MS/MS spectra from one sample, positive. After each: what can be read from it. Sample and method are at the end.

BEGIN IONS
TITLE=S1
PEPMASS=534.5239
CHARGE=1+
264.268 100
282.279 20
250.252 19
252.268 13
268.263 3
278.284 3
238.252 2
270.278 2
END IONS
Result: Head-group and chain ions give ceramide: Cer 18:1;O2/17:0, C35H69NO3, [M+H-H2O]+. Double-bond positions are not determined. tR 3446 s.
Peak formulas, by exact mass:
- 250.252 = C17H32N+
- 252.268 = C17H34N+
- 264.268 = C18H34N+
- 282.279 = C18H36NO+

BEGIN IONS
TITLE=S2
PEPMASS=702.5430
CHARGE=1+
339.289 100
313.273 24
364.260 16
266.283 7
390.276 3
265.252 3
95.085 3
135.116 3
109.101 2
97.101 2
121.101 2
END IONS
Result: Ion C39H77NO7P+, likely [M+H]+ of C39H76NO7P; structure open. Confidence 0.98. tR 3460 s.
Peak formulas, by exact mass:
- 266.283 = C18H36N+
- 313.273 = C19H37O3+
- 339.289 = C21H39O3+
- 364.260 = C18H39NO4P+

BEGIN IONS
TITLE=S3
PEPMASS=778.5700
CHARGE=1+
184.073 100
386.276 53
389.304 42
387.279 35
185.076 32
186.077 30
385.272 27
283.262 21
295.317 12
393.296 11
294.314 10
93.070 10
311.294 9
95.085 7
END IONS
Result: Formula only (level 4): ion C45H81NO7P+; adduct uncertain. tR 3462 s.
Peak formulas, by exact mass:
- 93.070 = C7H9+
- 95.085 = C7H11+
- 184.073 = C5H15NO4P+
- 283.262 = C18H35O2+
- 294.314 = C20H40N+
- 311.294 = C20H39O2+
- 389.304 = C25H41O3+

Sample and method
Organism: Homo sapiens
Instrument: LTQ Orbitrap Velos
Study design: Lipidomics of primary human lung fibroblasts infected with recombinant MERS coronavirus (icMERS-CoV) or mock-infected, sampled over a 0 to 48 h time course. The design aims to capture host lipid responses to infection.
Preparation in this study: MPLEx chloroform/methanol extraction of cells, lipid (organic) phase dried; LC-MS/MS lipidomics in positive mode on a C18 HSS T3 column, LTQ Orbitrap Velos.
Time: 0 h
Treatment: icMERS-CoV infection
Method: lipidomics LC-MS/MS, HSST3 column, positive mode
Material: primary lung fibroblasts
Project: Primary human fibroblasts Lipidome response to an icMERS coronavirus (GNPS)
